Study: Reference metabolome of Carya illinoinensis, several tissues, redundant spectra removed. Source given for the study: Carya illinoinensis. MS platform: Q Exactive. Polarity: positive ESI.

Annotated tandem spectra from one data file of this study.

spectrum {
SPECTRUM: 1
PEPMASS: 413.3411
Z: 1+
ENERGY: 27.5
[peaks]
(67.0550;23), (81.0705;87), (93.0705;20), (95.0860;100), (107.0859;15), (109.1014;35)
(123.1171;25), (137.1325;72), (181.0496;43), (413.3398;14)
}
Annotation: The ion is C28H45O2+.
Annotated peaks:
  413.3398 C28H45O2+ precursor
  137.1325 C10H17+
  123.1171 C9H15+
  109.1014 C8H13+
  107.0859 C8H11+
  95.0860 C7H11+
  93.0705 C7H9+
  81.0705 C6H9+
  67.0550 C5H7+

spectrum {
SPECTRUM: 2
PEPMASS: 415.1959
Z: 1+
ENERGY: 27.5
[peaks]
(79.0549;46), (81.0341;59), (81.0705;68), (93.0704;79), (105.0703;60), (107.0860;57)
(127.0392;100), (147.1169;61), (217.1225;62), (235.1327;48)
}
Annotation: The ion is C20H31O9+.
Annotated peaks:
  235.1327 C14H19O3+
  217.1225 C14H17O2+
  147.1169 C11H15+
  127.0392 C6H7O3+
  107.0860 C8H11+
  105.0703 C8H9+
  93.0704 C7H9+
  81.0705 C6H9+
  81.0341 C5H5O+
  79.0549 C6H7+

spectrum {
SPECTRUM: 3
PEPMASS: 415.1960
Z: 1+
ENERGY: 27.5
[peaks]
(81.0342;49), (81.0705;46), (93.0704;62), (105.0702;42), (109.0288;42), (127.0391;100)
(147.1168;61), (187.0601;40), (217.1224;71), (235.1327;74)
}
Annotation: The ion is C20H31O9+.
Annotated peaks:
  235.1327 C14H19O3+
  217.1224 C14H17O2+
  187.0601 C8H11O5+
  147.1168 C11H15+
  127.0391 C6H7O3+
  109.0288 C6H5O2+
  105.0702 C8H9+
  93.0704 C7H9+
  81.0705 C6H9+
  81.0342 C5H5O+

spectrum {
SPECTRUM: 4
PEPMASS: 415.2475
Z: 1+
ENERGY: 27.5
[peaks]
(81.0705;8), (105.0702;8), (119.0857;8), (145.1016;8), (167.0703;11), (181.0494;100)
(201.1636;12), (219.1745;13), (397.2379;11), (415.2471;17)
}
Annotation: The ion is C25H35O5+.
Annotated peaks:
  415.2471 C25H35O5+ precursor
  397.2379 C25H33O4+ (loss of H2O)
  219.1745 C15H23O+
  201.1636 C15H21+
  181.0494 C9H9O4+
  167.0703 C9H11O3+
  145.1016 C11H13+
  119.0857 C9H11+
  105.0702 C8H9+
  81.0705 C6H9+

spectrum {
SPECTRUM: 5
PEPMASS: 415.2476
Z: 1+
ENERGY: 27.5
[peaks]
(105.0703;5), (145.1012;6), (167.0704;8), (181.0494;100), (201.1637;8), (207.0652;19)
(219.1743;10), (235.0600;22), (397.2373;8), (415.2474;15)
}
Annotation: The ion is C25H35O5+.
Annotated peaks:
  415.2474 C25H35O5+ precursor
  397.2373 C25H33O4+ (loss of H2O)
  235.0600 C12H11O5+
  219.1743 C15H23O+
  207.0652 C11H11O4+
  201.1637 C15H21+
  181.0494 C9H9O4+
  167.0704 C9H11O3+
  145.1012 C11H13+
  105.0703 C8H9+
